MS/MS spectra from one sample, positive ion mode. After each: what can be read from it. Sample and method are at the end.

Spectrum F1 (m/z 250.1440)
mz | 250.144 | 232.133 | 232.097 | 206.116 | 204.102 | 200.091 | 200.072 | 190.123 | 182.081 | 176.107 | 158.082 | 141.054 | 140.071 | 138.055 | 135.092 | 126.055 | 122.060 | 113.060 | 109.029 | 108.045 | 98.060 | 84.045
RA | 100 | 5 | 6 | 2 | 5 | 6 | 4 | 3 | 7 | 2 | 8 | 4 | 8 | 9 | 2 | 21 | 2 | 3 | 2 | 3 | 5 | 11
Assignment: Ion formula C14H20NO3+; adduct and structure open. Confidence 1.00. RT = 75 s.
Peak formulas, by exact mass: 250.144 C14H20NO3+ (precursor); 232.133 C14H18NO2+ (H2O lost); 204.102 C12H14NO2+ (C2H6O lost); 190.123 C12H16NO+ (C2H4O2 lost); 182.081 C9H12NO3+ (C5H8 lost); 176.107 C11H14NO+ (C3H6O2 lost); 158.082 C7H12NO3+ (C7H8 lost); 141.054 C7H9O3+; 140.071 C7H10NO2+; 138.055 C7H8NO2+; 126.055 C6H8NO2+; 122.060 C7H8NO+; 113.060 C6H9O2+; 109.029 C6H5O2+; 108.045 C6H6NO+; 98.060 C5H8NO+; 84.045 C4H6NO+

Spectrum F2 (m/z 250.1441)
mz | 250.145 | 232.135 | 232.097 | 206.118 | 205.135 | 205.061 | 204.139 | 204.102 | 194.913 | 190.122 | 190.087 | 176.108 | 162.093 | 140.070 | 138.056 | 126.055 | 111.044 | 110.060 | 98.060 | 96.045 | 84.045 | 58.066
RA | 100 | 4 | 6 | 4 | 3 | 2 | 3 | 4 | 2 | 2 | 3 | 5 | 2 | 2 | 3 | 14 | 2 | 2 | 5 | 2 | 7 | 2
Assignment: Ion formula C14H20NO3+; adduct and structure open. Confidence 1.00. RT = 70 s.
Peak formulas, by exact mass: 250.145 C14H20NO3+ (precursor); 232.135 C14H18NO2+ (H2O lost); 206.118 C12H16NO2+ (C2H4O lost); 204.139 C13H18NO+ (CH2O2 lost); 204.102 C12H14NO2+ (C2H6O lost); 190.122 C12H16NO+ (C2H4O2 lost); 190.087 C11H12NO2+ (C3H8O lost); 176.108 C11H14NO+ (C3H6O2 lost); 162.093 C10H12NO+ (C4H8O2 lost); 140.070 C7H10NO2+; 138.056 C7H8NO2+; 126.055 C6H8NO2+; 111.044 C6H7O2+; 110.060 C6H8NO+; 98.060 C5H8NO+; 96.045 C5H6NO+; 84.045 C4H6NO+; 58.066 C3H8N+

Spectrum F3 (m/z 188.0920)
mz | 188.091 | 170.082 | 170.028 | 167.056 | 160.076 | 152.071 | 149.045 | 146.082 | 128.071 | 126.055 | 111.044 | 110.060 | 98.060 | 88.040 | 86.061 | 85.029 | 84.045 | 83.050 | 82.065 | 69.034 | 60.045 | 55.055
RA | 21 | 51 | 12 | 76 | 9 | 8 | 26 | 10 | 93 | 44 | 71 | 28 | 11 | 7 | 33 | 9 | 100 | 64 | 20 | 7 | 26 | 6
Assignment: Ion formula C8H14NO4+; adduct and structure open. Confidence 1.00. RT = 82 s.
Peak formulas, by exact mass: 188.091 C8H14NO4+ (precursor); 170.082 C8H12NO3+ (H2O lost); 152.071 C8H10NO2+ (2 H2O lost); 146.082 C6H12NO3+ (C2H2O lost); 128.071 C6H10NO2+ (C2H4O2 lost); 126.055 C6H8NO2+ (C2H6O2 lost); 111.044 C6H7O2+ (C2H7NO2 lost); 110.060 C6H8NO+ (C2H6O3 lost); 98.060 C5H8NO+ (C3H6O3 lost); 88.040 C3H6NO2+; 86.061 C4H8NO+; 85.029 C4H5O2+; 84.045 C4H6NO+; 83.050 C5H7O+; 82.065 C5H8N+; 69.034 C4H5O+; 60.045 C2H6NO+; 55.055 C4H7+
Ranked candidates for C8H15NO5 [M+H-H2O]+: 2-(Acetylamino)-2,6-Dideoxy-Alpha-Galactopyranose, CC(=O)NC1C(O)OC(C)C(O)C1O, p=30%; 3-acetamido-3,6-dideoxy-glucose, CC(=O)NC1C(O)C(C)OC(O)C1O, p=17%; none of these, p=53%

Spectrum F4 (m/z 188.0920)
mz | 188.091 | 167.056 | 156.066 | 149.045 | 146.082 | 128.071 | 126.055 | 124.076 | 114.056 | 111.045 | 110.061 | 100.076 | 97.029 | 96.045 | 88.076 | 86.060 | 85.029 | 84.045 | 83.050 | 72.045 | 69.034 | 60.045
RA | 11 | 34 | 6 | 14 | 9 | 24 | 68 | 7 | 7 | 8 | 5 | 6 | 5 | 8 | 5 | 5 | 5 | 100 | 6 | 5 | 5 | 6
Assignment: Ion formula C8H14NO4+; adduct and structure open. Confidence 1.00. RT = 76 s.
Peak formulas, by exact mass: 188.091 C8H14NO4+ (precursor); 156.066 C7H10NO3+ (CH4O lost); 146.082 C6H12NO3+ (C2H2O lost); 128.071 C6H10NO2+ (C2H4O2 lost); 126.055 C6H8NO2+ (C2H6O2 lost); 124.076 C7H10NO+ (CH2O2 + H2O lost); 114.056 C5H8NO2+ (C3H6O2 lost); 111.045 C6H7O2+ (C2H7NO2 lost); 110.061 C6H8NO+ (C2H6O3 lost); 100.076 C5H10NO+ (C3H4O3 lost); 97.029 C5H5O2+ (C3H9NO2 lost); 96.045 C5H6NO+ (C3H8O3 lost); 88.076 C4H10NO+; 86.060 C4H8NO+; 85.029 C4H5O2+; 84.045 C4H6NO+; 83.050 C5H7O+; 72.045 C3H6NO+; 69.034 C4H5O+; 60.045 C2H6NO+
Ranked candidates for C8H15NO5 [M+H-H2O]+: 2-(Acetylamino)-2,6-Dideoxy-Alpha-Galactopyranose, CC(=O)NC1C(O)OC(C)C(O)C1O, p=30%; 3-acetamido-3,6-dideoxy-glucose, CC(=O)NC1C(O)C(C)OC(O)C1O, p=17%; none of these, p=53%

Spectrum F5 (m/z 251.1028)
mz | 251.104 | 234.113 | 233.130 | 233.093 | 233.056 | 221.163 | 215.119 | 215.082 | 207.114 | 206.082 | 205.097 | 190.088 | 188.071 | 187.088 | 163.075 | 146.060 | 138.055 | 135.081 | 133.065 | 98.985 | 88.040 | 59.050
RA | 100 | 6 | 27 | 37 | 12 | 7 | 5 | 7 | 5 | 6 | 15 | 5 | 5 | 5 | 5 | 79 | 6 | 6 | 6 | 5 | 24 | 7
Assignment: Ion formula C12H15N2O4+; adduct and structure open. Confidence 0.98. RT = 83 s.
Peak formulas, by exact mass: 251.104 C12H15N2O4+ (precursor); 233.093 C12H13N2O3+ (H2O lost); 215.082 C12H11N2O2+ (2 H2O lost); 206.082 C11H12NO3+ (CH3NO lost); 205.097 C11H13N2O2+ (CH2O2 lost); 190.088 C11H12NO2+ (CH3NO2 lost); 188.071 C11H10NO2+ (CH5NO2 lost); 146.060 C9H8NO+; 138.055 C7H8NO2+; 135.081 C9H11O+; 133.065 C9H9O+; 88.040 C3H6NO2+; 59.050 C3H7O+

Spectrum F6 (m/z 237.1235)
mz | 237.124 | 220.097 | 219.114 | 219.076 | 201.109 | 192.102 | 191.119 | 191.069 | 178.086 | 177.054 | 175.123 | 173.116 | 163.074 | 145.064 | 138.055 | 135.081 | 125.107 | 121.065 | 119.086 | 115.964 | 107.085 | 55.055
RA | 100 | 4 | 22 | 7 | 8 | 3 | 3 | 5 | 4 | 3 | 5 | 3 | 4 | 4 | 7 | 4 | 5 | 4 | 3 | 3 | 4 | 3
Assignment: Ion formula C12H17N2O3+; adduct and structure open. Confidence 0.98. RT = 83 s.
Peak formulas, by exact mass: 237.124 C12H17N2O3+ (precursor); 220.097 C12H14NO3+ (NH3 lost); 219.114 C12H15N2O2+ (H2O lost); 192.102 C11H14NO2+ (CH3NO lost); 191.119 C11H15N2O+ (CH2O2 lost); 175.123 C11H15N2+ (CH2O3 lost); 145.064 C10H9O+ (C2H8N2O2 lost); 138.055 C7H8NO2+ (C5H9NO lost); 135.081 C9H11O+; 125.107 C7H13N2+; 121.065 C8H9O+; 119.086 C9H11+; 107.085 C8H11+; 55.055 C4H7+

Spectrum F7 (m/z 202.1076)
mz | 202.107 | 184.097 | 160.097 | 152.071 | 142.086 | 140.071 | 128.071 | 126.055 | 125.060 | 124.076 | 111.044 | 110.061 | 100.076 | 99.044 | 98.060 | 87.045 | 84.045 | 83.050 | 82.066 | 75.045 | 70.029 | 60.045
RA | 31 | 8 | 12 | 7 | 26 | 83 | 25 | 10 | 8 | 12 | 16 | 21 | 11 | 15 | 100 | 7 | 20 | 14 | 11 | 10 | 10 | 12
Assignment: Ion formula C9H16NO4+; adduct and structure open. Confidence 1.00. RT = 85 s.
Peak formulas, by exact mass: 202.107 C9H16NO4+ (precursor); 184.097 C9H14NO3+ (H2O lost); 160.097 C7H14NO3+ (C2H2O lost); 152.071 C8H10NO2+ (CH6O2 lost); 142.086 C7H12NO2+ (C2H4O2 lost); 140.071 C7H10NO2+ (C2H6O2 lost); 128.071 C6H10NO2+ (C3H6O2 lost); 126.055 C6H8NO2+ (C3H8O2 lost); 125.060 C7H9O2+ (C2H7NO2 lost); 124.076 C7H10NO+ (C2H6O3 lost); 111.044 C6H7O2+ (C3H9NO2 lost); 110.061 C6H8NO+ (C3H8O3 lost); 100.076 C5H10NO+; 99.044 C5H7O2+; 98.060 C5H8NO+; 87.045 C4H7O2+; 84.045 C4H6NO+; 83.050 C5H7O+; 82.066 C5H8N+; 75.045 C3H7O2+; 70.029 C3H4NO+; 60.045 C2H6NO+

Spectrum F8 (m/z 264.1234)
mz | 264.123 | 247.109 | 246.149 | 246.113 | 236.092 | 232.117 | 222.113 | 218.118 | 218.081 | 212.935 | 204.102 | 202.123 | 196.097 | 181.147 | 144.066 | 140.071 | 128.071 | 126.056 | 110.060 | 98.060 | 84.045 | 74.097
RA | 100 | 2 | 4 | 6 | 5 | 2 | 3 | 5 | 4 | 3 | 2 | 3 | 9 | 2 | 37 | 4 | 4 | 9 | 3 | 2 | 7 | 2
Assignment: C14H18NO4+; most likely C14H17NO4 as [M+H]+. No structure assigned. Confidence 0.73. RT = 67 s.
Peak formulas, by exact mass: 264.123 C14H18NO4+ (precursor); 246.113 C14H16NO3+ (H2O lost); 236.092 C12H14NO4+ (C2H4 lost); 222.113 C12H16NO3+ (C2H2O lost); 218.118 C13H16NO2+ (CH2O2 lost); 218.081 C12H12NO3+ (C2H6O lost); 204.102 C12H14NO2+ (C2H4O2 lost); 202.123 C13H16NO+ (CH2O3 lost); 196.097 C10H14NO3+ (C4H4O lost); 144.066 C6H10NO3+; 140.071 C7H10NO2+; 128.071 C6H10NO2+; 126.056 C6H8NO2+; 110.060 C6H8NO+; 98.060 C5H8NO+; 84.045 C4H6NO+; 74.097 C4H12N+

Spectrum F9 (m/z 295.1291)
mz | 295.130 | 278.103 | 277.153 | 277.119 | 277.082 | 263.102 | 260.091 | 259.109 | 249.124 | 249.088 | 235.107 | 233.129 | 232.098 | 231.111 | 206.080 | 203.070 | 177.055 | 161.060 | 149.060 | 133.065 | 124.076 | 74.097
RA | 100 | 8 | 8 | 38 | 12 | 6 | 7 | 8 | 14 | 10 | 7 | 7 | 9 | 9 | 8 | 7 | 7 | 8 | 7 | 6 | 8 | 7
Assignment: Ion formula C14H19N2O5+; adduct and structure open. Confidence 0.98. RT = 76 s.
Peak formulas, by exact mass: 295.130 C14H19N2O5+ (precursor); 278.103 C14H16NO5+ (NH3 lost); 277.119 C14H17N2O4+ (H2O lost); 259.109 C14H15N2O3+ (2 H2O lost); 249.124 C13H17N2O3+ (CH2O2 lost); 249.088 C12H13N2O4+ (C2H6O lost); 233.129 C13H17N2O2+ (CH2O3 lost); 232.098 C13H14NO3+ (CH5NO2 lost); 177.055 C10H9O3+; 161.060 C10H9O2+; 149.060 C9H9O2+; 133.065 C9H9O+; 124.076 C7H10NO+; 74.097 C4H12N+

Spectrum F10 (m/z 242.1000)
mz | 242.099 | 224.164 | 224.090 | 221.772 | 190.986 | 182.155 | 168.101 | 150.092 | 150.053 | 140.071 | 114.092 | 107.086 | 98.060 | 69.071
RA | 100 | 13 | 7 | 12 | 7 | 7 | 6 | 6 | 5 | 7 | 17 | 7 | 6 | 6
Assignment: C9H17NNaO5+; most likely C9H17NO5 as [M+Na]+. No structure assigned. Class: Organooxygen compounds. Another ion of the same compound would help confirm this. Confidence 0.93. RT = 74 s.
Peak formulas, by exact mass: 242.099 C9H17NNaO5+ (precursor); 224.090 C9H15NNaO4+ (H2O lost); 150.092 C9H12NO+ (H5NaO4 lost); 150.053 C6H9NNaO2+ (C3H8O3 lost); 140.071 C7H10NO2+; 114.092 C6H12NO+; 107.086 C8H11+; 98.060 C5H8NO+; 69.071 C5H9+

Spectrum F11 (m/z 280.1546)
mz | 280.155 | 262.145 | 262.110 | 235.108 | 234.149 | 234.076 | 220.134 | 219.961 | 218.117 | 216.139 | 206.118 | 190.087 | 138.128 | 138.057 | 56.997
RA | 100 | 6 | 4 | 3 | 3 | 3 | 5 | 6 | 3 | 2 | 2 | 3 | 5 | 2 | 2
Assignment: Ion formula C15H22NO4+; adduct and structure open. Confidence 0.97. RT = 71 s.
Peak formulas, by exact mass: 280.155 C15H22NO4+ (precursor); 262.145 C15H20NO3+ (H2O lost); 234.149 C14H20NO2+ (CH2O2 lost); 220.134 C13H18NO2+ (C2H4O2 lost); 216.139 C14H18NO+ (CH2O2 + H2O lost); 206.118 C12H16NO2+ (C3H6O2 lost); 190.087 C11H12NO2+ (C4H10O2 lost); 138.128 C9H16N+; 56.997 C2HO2+

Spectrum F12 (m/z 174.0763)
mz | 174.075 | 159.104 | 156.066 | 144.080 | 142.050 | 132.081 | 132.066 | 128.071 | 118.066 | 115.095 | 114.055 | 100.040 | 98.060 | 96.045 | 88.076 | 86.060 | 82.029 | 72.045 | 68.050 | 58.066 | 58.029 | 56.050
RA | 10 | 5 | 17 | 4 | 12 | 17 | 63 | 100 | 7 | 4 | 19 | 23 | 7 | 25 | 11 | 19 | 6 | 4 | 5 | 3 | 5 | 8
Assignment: C7H12NO4+; most likely C7H11NO4 as [M+H]+. No structure assigned. Confidence 0.98. RT = 76 s.
Peak formulas, by exact mass: 174.075 C7H12NO4+ (precursor); 156.066 C7H10NO3+ (H2O lost); 142.050 C6H8NO3+ (CH4O lost); 132.066 C5H10NO3+ (C2H2O lost); 128.071 C6H10NO2+ (CH2O2 lost); 114.055 C5H8NO2+ (C2H4O2 lost); 100.040 C4H6NO2+ (C3H6O2 lost); 98.060 C5H8NO+ (C2H4O3 lost); 96.045 C5H6NO+ (C2H6O3 lost); 88.076 C4H10NO+ (C3H2O3 lost); 86.060 C4H8NO+ (C3H4O3 lost); 82.029 C4H4NO+ (C3H8O3 lost); 68.050 C4H6N+; 58.029 C2H4NO+; 56.050 C3H6N+

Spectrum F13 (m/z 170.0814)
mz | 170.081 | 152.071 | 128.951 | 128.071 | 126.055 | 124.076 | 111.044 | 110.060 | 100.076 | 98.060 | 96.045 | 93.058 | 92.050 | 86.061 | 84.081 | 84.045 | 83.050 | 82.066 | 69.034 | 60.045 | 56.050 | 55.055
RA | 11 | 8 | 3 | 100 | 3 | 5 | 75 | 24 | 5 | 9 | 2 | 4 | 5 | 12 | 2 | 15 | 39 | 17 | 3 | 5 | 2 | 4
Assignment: Ion formula C8H12NO3+; adduct and structure open. May be an in-source fragment. Confidence 1.00. RT = 70 s.
Peak formulas, by exact mass: 170.081 C8H12NO3+ (precursor); 152.071 C8H10NO2+ (H2O lost); 128.071 C6H10NO2+ (C2H2O lost); 124.076 C7H10NO+ (CH2O2 lost); 111.044 C6H7O2+ (C2H5NO lost); 110.060 C6H8NO+ (C2H4O2 lost); 100.076 C5H10NO+ (C3H2O2 lost); 98.060 C5H8NO+ (C3H4O2 lost); 92.050 C6H6N+ (C2H6O3 lost); 86.061 C4H8NO+ (C4H4O2 lost); 84.045 C4H6NO+ (C4H6O2 lost); 83.050 C5H7O+ (C3H5NO2 lost); 82.066 C5H8N+ (C3H4O3 lost); 60.045 C2H6NO+; 55.055 C4H7+

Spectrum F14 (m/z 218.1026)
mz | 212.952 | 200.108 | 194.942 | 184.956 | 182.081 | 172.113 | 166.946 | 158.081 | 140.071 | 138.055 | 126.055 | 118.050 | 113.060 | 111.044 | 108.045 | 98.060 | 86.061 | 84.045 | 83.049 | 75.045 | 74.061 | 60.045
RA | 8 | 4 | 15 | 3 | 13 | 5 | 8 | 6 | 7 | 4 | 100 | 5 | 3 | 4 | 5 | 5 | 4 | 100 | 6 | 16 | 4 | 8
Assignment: Ion formula C9H16NO5+; adduct and structure open. Confidence 0.99. RT = 83 s.
Peak formulas, by exact mass: 182.081 C9H12NO3+ (2 H2O lost); 158.081 C7H12NO3+ (C2H4O2 lost); 140.071 C7H10NO2+ (C2H6O3 lost); 138.055 C7H8NO2+ (C2H8O3 lost); 126.055 C6H8NO2+ (C3H8O3 lost); 118.050 C4H8NO3+; 111.044 C6H7O2+; 108.045 C6H6NO+; 98.060 C5H8NO+; 84.045 C4H6NO+; 83.049 C5H7O+; 75.045 C3H7O2+; 74.061 C3H8NO+; 60.045 C2H6NO+

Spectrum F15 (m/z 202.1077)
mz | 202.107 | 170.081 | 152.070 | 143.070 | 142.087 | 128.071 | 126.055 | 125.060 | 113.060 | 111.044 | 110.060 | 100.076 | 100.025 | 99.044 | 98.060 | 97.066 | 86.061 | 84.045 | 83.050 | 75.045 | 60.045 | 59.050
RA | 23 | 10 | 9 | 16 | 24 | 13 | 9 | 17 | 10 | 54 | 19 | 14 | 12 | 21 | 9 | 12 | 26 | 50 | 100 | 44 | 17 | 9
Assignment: Ion formula C9H16NO4+; adduct and structure open. Confidence 1.00. RT = 73 s.
Peak formulas, by exact mass: 202.107 C9H16NO4+ (precursor); 170.081 C8H12NO3+ (CH4O lost); 152.070 C8H10NO2+ (CH6O2 lost); 143.070 C7H11O3+ (C2H5NO lost); 142.087 C7H12NO2+ (C2H4O2 lost); 128.071 C6H10NO2+ (C3H6O2 lost); 126.055 C6H8NO2+ (C3H8O2 lost); 125.060 C7H9O2+ (C2H7NO2 lost); 113.060 C6H9O2+ (C3H7NO2 lost); 111.044 C6H7O2+ (C3H9NO2 lost); 110.060 C6H8NO+ (C3H8O3 lost); 100.076 C5H10NO+; 99.044 C5H7O2+; 98.060 C5H8NO+; 97.066 C6H9O+; 86.061 C4H8NO+; 84.045 C4H6NO+; 83.050 C5H7O+; 75.045 C3H7O2+; 60.045 C2H6NO+; 59.050 C3H7O+

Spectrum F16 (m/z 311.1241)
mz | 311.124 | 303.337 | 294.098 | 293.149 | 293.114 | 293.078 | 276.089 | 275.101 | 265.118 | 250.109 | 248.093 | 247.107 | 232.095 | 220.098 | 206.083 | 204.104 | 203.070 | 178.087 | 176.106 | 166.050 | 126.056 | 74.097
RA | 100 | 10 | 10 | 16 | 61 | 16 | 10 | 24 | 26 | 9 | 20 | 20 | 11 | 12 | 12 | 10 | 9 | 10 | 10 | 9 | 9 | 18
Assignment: Ion formula C14H19N2O6+; adduct and structure open. Confidence 0.93. RT = 73 s.
Peak formulas, by exact mass: 311.124 C14H19N2O6+ (precursor); 294.098 C14H16NO6+ (NH3 lost); 293.114 C14H17N2O5+ (H2O lost); 265.118 C13H17N2O4+ (CH2O2 lost); 250.109 C13H16NO4+ (CH3NO2 lost); 248.093 C13H14NO4+ (CH5NO2 lost); 220.098 C12H14NO3+ (C2H5NO3 lost); 206.083 C11H12NO3+; 178.087 C10H12NO2+; 166.050 C8H8NO3+; 126.056 C6H8NO2+; 74.097 C4H12N+

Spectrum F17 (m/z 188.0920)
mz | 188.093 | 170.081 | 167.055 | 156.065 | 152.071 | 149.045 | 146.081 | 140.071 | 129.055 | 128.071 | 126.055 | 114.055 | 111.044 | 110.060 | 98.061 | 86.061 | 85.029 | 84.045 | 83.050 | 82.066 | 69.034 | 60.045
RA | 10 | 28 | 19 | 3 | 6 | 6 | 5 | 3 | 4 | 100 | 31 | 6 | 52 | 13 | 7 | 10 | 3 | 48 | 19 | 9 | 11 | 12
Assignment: Ion formula C8H14NO4+; adduct and structure open. May be an in-source fragment. Confidence 1.00. RT = 70 s.
Peak formulas, by exact mass: 188.093 C8H14NO4+ (precursor); 170.081 C8H12NO3+ (H2O lost); 152.071 C8H10NO2+ (2 H2O lost); 146.081 C6H12NO3+ (C2H2O lost); 129.055 C6H9O3+ (C2H5NO lost); 128.071 C6H10NO2+ (C2H4O2 lost); 126.055 C6H8NO2+ (C2H6O2 lost); 114.055 C5H8NO2+ (C3H6O2 lost); 111.044 C6H7O2+ (C2H7NO2 lost); 110.060 C6H8NO+ (C2H6O3 lost); 98.061 C5H8NO+ (C3H6O3 lost); 86.061 C4H8NO+; 84.045 C4H6NO+; 83.050 C5H7O+; 82.066 C5H8N+; 69.034 C4H5O+; 60.045 C2H6NO+

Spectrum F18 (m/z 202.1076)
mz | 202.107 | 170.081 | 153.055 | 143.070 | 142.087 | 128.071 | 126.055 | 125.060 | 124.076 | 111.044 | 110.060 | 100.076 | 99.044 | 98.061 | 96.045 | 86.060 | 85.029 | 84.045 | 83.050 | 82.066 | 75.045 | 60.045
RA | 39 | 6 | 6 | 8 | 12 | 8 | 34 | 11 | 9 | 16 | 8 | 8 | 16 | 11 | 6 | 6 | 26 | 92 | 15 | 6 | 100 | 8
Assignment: Ion formula C9H16NO4+; adduct and structure open. Confidence 1.00. RT = 80 s.
Peak formulas, by exact mass: 202.107 C9H16NO4+ (precursor); 170.081 C8H12NO3+ (CH4O lost); 153.055 C8H9O3+ (CH7NO lost); 143.070 C7H11O3+ (C2H5NO lost); 142.087 C7H12NO2+ (C2H4O2 lost); 128.071 C6H10NO2+ (C3H6O2 lost); 126.055 C6H8NO2+ (C3H8O2 lost); 125.060 C7H9O2+ (C2H7NO2 lost); 124.076 C7H10NO+ (C2H6O3 lost); 111.044 C6H7O2+ (C3H9NO2 lost); 110.060 C6H8NO+ (C3H8O3 lost); 100.076 C5H10NO+; 99.044 C5H7O2+; 98.061 C5H8NO+; 96.045 C5H6NO+; 86.060 C4H8NO+; 85.029 C4H5O2+; 84.045 C4H6NO+; 83.050 C5H7O+; 82.066 C5H8N+; 75.045 C3H7O2+; 60.045 C2H6NO+

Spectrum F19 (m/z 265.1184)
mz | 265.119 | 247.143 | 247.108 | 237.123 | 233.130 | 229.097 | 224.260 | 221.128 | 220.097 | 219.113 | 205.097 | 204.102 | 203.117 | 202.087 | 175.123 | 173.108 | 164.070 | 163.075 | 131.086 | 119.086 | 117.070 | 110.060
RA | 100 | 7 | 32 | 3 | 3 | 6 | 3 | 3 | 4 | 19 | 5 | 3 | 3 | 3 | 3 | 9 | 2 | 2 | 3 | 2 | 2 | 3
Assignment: Ion formula C13H17N2O4+; adduct and structure open. Confidence 0.99. RT = 84 s.
Peak formulas, by exact mass: 265.119 C13H17N2O4+ (precursor); 247.108 C13H15N2O3+ (H2O lost); 229.097 C13H13N2O2+ (2 H2O lost); 220.097 C12H14NO3+ (CH3NO lost); 219.113 C12H15N2O2+ (CH2O2 lost); 205.097 C11H13N2O2+ (C2H4O2 lost); 204.102 C12H14NO2+ (CH3NO2 lost); 202.087 C12H12NO2+ (CH5NO2 lost); 175.123 C11H15N2+ (C2H2O4 lost); 173.108 C11H13N2+ (C2H4O4 lost); 163.075 C10H11O2+; 131.086 C10H11+; 119.086 C9H11+; 117.070 C9H9+; 110.060 C6H8NO+

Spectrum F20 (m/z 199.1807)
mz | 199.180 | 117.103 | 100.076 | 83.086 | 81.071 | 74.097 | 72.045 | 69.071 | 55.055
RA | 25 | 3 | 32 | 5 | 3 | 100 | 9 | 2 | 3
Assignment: C11H23N2O+; most likely C11H22N2O as [M+H]+. No structure assigned. Class: Organic carbonic acids and derivatives. Confidence 0.96. RT = 68 s.
Peak formulas, by exact mass: 199.180 C11H23N2O+ (precursor); 100.076 C5H10NO+ (C6H13N lost); 83.086 C6H11+; 74.097 C4H12N+; 72.045 C3H6NO+
Ranked candidates for C11H22N2O [M+H]+: 3-cyclohexyl-1,1-diethylurea, CCN(CC)C(=O)NC1CCCCC1, p=20%; none of these, p=80%

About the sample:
Source given for the study: environmental samples
Acquired on: Q Exactive HF
Preparation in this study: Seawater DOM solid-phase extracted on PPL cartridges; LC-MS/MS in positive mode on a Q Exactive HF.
Sample: material: seawater dissolved organic matter; extract: PPL solid-phase extraction; setting: incubation experiment E2; method: LC-MS/MS positive mode, Q Exactive HF
Study: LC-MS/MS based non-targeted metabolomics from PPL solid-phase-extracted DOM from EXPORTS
